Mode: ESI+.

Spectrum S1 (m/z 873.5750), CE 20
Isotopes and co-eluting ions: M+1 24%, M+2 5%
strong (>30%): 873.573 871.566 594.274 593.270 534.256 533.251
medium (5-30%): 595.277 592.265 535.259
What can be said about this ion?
Unassigned. Elutes at 6.2 min.

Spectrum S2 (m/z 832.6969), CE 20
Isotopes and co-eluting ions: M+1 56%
strong (>30%): 398.386 397.379 [C29H49+]
medium (5-30%): 401.304 399.390 161.135 147.116 [C11H15+]
weak (<5%): 401.284 [C29H37O+] 275.271 258.226 257.223 243.208 239.237 [C16H31O+] 229.197 [C17H25+] 175.147 [C13H19+] 146.973 135.117 [C10H15+]
Annotation?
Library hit: Sitoindoside I; C51H90O7; [M+NH4]+; CCCCCCCCCCCCCCCC(=O)OCC1OC(OC2CCC3(C)C(=CCC4C3CCC3(C)C(C(C)CCC(CC)C(C)C)CCC43)C2)C(O)C(O)C1O. The spectrum does not place double bonds or branches. Elutes at 6.2 min.

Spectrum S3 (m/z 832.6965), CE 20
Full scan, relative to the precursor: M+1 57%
strong (>30%): 398.387 397.381 [C29H49+]
medium (5-30%): 401.281 161.132 [C12H17+] 147.117 [C11H15+]
weak (<5%): 401.301 399.391 257.241 215.179 [C16H23+] 203.181 [C15H23+] 149.134 135.119
Best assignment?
Level 2: Sitoindoside I | C51H90O7 | [M+NH4]+ | CC(C)C(CC)CCC(C)C1CCC2C3CC=C4CC(OC5OC(COC(=O)CCCCCCCCCCCCCCC)C(O)C(O)C5O)CCC4(C)C3CCC12C The spectrum does not place double bonds or branches. Elutes at 6.2 min.

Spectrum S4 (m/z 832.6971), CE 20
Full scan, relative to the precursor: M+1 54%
strong (>30%): 397.382 [C29H49+]
medium (5-30%): 401.290 [C22H41O6+] 398.385 383.284 161.133 [C12H17+] 135.119
weak (<5%): 397.308 257.237 203.178 [C15H23+] 147.123 127.042
What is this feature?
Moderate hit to Sitoindoside I, CCCCCCCCCCCCCCCC(=O)OCC1OC(OC2CCC3(C)C(=CCC4C3CCC3(C)C(C(C)CCC(CC)C(C)C)CCC43)C2)C(O)C(O)C1O; C51H90O7 as [M+NH4]+. The formula is firmer than the structure. Branching and double-bond position are not determined by this spectrum. Elutes at 6.2 min.

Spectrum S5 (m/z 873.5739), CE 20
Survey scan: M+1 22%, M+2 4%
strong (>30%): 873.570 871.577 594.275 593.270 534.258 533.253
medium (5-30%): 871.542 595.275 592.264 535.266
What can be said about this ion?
No confident match or formula. Elutes at 6.2 min.

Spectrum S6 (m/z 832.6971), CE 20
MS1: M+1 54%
strong (>30%): 397.384 [C29H49+]
medium (5-30%): 401.293 398.402 398.387 175.144 149.138 147.120 135.119
weak (<5%): 402.296 383.262 257.229 [C19H29+] 243.212 [C18H27+] 239.240 203.183 189.167 161.135
What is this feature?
C51H90O7, seen as [M+NH4]+. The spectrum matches Sitoindoside I, CCCCCCCCCCCCCCCC(=O)OCC1OC(OC2CCC3(C)C(=CCC4C3CCC3(C)C(C(C)CCC(CC)C(C)C)CCC43)C2)C(O)C(O)C1O (MSI level 2). The spectrum does not place double bonds or branches. Elutes at 6.2 min.

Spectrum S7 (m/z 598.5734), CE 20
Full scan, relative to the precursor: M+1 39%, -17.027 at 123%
strong (>30%): 171.102 [C9H15O3+] 125.097 [C8H13O+]
medium (5-30%): 563.536 [C37H71O3+ (loss of H2O + NH3)] 172.097 [C8H14NO3+] 155.119 155.108 [C9H15O2+] 153.093 137.099 135.084 109.099 107.086 [C8H11+]
weak (<5%): 173.112 172.108 157.104 128.147
What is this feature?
Ion C37H76NO4+, likely [M+NH4]+ of C37H72O4; structure open. Elutes at 6.5 min.
Structure candidates for C37H72O4 [M+NH4]+, most likely first: 0.18 ditetradecyl nonanedioate, CCCCCCCCCCCCCCOC(=O)CCCCCCCC(=O)OCCCCCCCCCCCCCC; 0.09 bis(12-methyltridecyl) nonanedioate, CC(C)CCCCCCCCCCCOC(=O)CCCCCCCC(=O)OCCCCCCCCCCCC(C)C; 0.73 not listed

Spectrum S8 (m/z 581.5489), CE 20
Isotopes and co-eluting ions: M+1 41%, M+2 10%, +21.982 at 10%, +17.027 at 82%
strong (>30%): 171.102 [C9H15O3+] 125.098 [C8H13O+]
medium (5-30%): 172.110 172.101 155.102 153.091 [C9H13O2+] 135.084 126.103 109.104
weak (<5%): 545.521 377.379 215.133 207.214 118.068
What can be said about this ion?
Ion formula C37H73O4+; adduct and structure open. This ion alone may not settle the call. Elutes at 6.5 min.

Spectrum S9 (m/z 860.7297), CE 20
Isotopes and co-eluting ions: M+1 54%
strong (>30%): 398.381 397.380 [C29H49+]
weak (<5%): 429.333 [C28H45O3+] 429.312 [C31H41O+] 399.391 267.266 [C18H35O+] 175.148 163.147 161.136 149.134 147.113 135.114 111.115
Identity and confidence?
Ion formula C53H98NO7+; adduct and structure open. Likely class: Steroids and steroid derivatives. Elutes at 6.6 min.

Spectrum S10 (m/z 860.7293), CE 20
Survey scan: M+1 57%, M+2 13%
strong (>30%): 397.380 [C29H49+]
medium (5-30%): 429.309 398.396 [C25H52NO2+] 398.378 [C28H48N+] 161.135
weak (<5%): 429.324 411.314 399.388 229.197 [C17H25+] 215.178 [C16H23+] 175.146 135.117 [C10H15+]
Identity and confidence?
Ion formula C53H98NO7+; adduct and structure open. Elutes at 6.6 min.

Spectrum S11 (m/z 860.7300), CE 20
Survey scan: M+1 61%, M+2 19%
strong (>30%): 398.380 [C28H48N+] 397.383 [C29H49+]
medium (5-30%): 429.317 175.149 [C13H19+] 161.130 149.133 [C11H17+] 147.118 [C11H15+] 109.088
weak (<5%): 807.647 243.208 229.198 203.180 161.148 136.120 135.119 121.101 [C9H13+]
Which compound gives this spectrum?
Ion formula C53H98NO7+; adduct and structure open. Likely class: Steroids and steroid derivatives. Elutes at 6.6 min.

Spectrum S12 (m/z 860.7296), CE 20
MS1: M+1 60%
strong (>30%): 397.383 [C29H49+]
medium (5-30%): 398.394 398.380 147.119 135.116 [C10H15+]
weak (<5%): 430.320 [C23H44NO6+] 429.315 411.318 399.374 175.150 [C13H19+] 161.131 [C12H17+]
Which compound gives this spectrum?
Level 3: C53H94O7 | [M+NH4]+ | CCCCCCCCCCCCCCCCCC(=O)OCC1OC(OC2CCC3(C)C(=CCC4C3CCC3(C)C(C(C)CCC(CC)C(C)C)CCC43)C2)C(O)C(O)C1O or isomer Branching and double-bond position are not determined by this spectrum. Elutes at 6.7 min.

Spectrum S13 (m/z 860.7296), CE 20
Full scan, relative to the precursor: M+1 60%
strong (>30%): 398.381 397.381 [C29H49+]
medium (5-30%): 429.339 429.318 399.404 398.401 [C25H52NO2+] 397.671 243.203 161.124 147.114 125.135 123.120
weak (<5%): 285.245 217.197 189.164 [C14H21+] 179.176 161.141 135.115 127.037
What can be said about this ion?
Ion formula C53H98NO7+; adduct and structure open. Likely class: Steroids and steroid derivatives. Elutes at 6.7 min.

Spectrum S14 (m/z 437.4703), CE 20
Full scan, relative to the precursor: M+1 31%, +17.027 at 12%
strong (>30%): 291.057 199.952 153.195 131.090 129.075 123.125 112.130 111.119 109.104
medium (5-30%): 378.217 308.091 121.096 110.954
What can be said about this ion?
Not annotated. Elutes at 6.8 min.

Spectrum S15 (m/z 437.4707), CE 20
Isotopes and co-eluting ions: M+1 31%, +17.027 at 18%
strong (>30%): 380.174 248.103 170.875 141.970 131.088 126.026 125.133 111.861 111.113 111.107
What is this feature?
No annotation. Elutes at 6.8 min.

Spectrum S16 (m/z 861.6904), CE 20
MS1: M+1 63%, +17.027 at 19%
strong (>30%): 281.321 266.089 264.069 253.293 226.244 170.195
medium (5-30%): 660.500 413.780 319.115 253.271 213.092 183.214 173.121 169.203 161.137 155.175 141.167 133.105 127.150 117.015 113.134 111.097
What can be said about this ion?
No confident match or formula. Elutes at 6.9 min.

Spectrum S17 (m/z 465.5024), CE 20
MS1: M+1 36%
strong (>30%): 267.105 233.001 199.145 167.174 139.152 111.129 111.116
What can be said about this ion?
Not annotated. Elutes at 7.3 min.

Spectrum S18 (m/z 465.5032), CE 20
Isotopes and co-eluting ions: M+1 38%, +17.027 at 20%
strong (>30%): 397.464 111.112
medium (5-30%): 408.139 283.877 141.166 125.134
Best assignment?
Unknown. Elutes at 7.4 min.

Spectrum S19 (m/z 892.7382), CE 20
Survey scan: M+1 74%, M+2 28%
strong (>30%): 892.738 [precursor] 598.491 597.490 [C39H65O4+] 597.460 596.480 595.475 [C39H63O4+]
medium (5-30%): 876.705 [C56H94NO6+ (loss of CH4)] 875.720 [C57H95O6+ (loss of NH3)] 599.473 [C38H63O5+] 596.502 [C39H66NO3+] 435.327 [C30H43O2+] 337.274 [C21H37O3+] 317.250 [C21H33O2+] 263.240 [C18H31O+] 261.224 261.213 219.161 163.149 [C12H19+] 149.137 135.118 [C10H15+] 121.100 [C9H13+] 109.101 [C8H13+]
Which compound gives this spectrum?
triacylglycerol; TG 54:8; C57H94O6; [M+NH4]+. Elutes at 7.4 min.

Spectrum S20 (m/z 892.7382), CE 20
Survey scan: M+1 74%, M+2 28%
strong (>30%): 597.483 [C39H65O4+] 595.465
medium (5-30%): 876.709 [C56H94NO6+ (loss of CH4)] 875.696 763.538 599.499 [C39H67O4+] 598.508 [C35H68NO6+] 598.486 597.525 [C40H69O3+] 596.471 595.491 [C36H67O6+] 341.281 [C24H37O+] 335.266 335.253 261.216 245.225 [C18H29+] 146.104 137.137 135.116 [C10H15+] 121.103 109.100 [C8H13+]
weak (<5%): 521.431 [C36H57O2+]
Annotation?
Ion formula C57H98NO6+; adduct and structure open. Likely class: Glycerolipids. Elutes at 7.4 min.

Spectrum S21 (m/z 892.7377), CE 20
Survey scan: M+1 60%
strong (>30%): 598.487 [C38H64NO4+] 597.487 [C39H65O4+] 595.472 [C39H63O4+]
medium (5-30%): 892.742 [precursor] 882.687 876.717 875.700 599.509 [C39H67O4+] 596.478 263.235 [C18H31O+] 261.234 261.220 [C18H29O+] 135.116 [C10H15+] 121.100 [C9H13+]
weak (<5%): 875.741 599.473 [C38H63O5+] 512.980 337.274 [C21H37O3+] 317.250 [C21H33O2+] 163.155 133.102 107.085
What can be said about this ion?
Ion formula C57H98NO6+; adduct and structure open. Elutes at 7.4 min.

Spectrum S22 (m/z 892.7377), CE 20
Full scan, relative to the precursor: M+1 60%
strong (>30%): 892.737 [precursor] 598.489 597.486 [C39H65O4+] 595.469 [C39H63O4+]
medium (5-30%): 876.711 [C56H94NO6+ (loss of CH4)] 875.701 599.508 [C39H67O4+] 596.468 [C38H62NO4+] 317.241 261.228 261.216 159.116 [C12H15+] 121.103 [C9H13+]
weak (<5%): 877.700 599.479 335.255 175.148 163.149 161.137 145.102 135.118 [C10H15+] 107.087
What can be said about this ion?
Ion formula C57H98NO6+; adduct and structure open. Elutes at 7.4 min.

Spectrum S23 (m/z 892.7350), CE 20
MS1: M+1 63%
strong (>30%): 892.737 [precursor] 598.489 597.486 [C39H65O4+] 595.469 [C39H63O4+]
medium (5-30%): 876.717 875.710 [C57H95O6+ (loss of NH3)] 599.490 596.478 317.251 261.222 [C18H29O+] 135.118 [C10H15+] 133.099 121.102 [C9H13+] 109.103 [C8H13+]
weak (<5%): 335.253 263.236 [C18H31O+] 261.208 161.133 [C12H17+] 147.118 [C11H15+] 131.084 123.118 [C9H15+] 107.088
What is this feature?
Ion formula C57H98NO6+; adduct and structure open. Elutes at 7.4 min.

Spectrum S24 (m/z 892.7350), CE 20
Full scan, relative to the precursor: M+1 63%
strong (>30%): 892.736 [precursor] 598.490 597.486 [C39H65O4+] 595.472 [C39H63O4+]
medium (5-30%): 876.743 876.710 [C56H94NO6+ (loss of CH4)] 875.711 [C57H95O6+ (loss of NH3)] 599.495 596.472 [C38H62NO4+] 337.268 317.244 261.221 [C18H29O+] 135.119 121.102 [C9H13+] 109.101 [C8H13+]
weak (<5%): 877.716 263.237 [C18H31O+] 259.209 149.132 [C11H17+] 147.118 [C11H15+] 133.100 [C10H13+] 107.085
Which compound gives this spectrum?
Ion formula C57H98NO6+; adduct and structure open. Likely class: Glycerolipids. Elutes at 7.4 min.

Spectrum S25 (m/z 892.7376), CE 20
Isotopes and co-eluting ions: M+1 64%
strong (>30%): 892.738 [precursor] 598.488 597.486 [C39H65O4+] 595.472 [C39H63O4+]
medium (5-30%): 876.712 [C56H94NO6+ (loss of CH4)] 875.709 [C57H95O6+ (loss of NH3)] 599.496 596.471 [C38H62NO4+] 261.220 [C18H29O+] 147.118 [C11H15+] 135.117 [C10H15+] 121.102 [C9H13+] 109.102 [C8H13+]
weak (<5%): 877.720 337.271 [C21H37O3+] 335.256 [C21H35O3+] 317.246 [C21H33O2+] 263.237 159.118 149.134 133.100 [C10H13+] 123.116 [C9H15+]
Which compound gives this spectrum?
Ion formula C57H98NO6+; adduct and structure open. Elutes at 7.4 min.

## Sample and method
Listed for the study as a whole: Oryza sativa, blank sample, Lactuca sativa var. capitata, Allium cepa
Acquired on: Waters Xevo G2 Q-Tof
Sample metadata: tissue: calyx; organism: Fragaria x ananassa
Project: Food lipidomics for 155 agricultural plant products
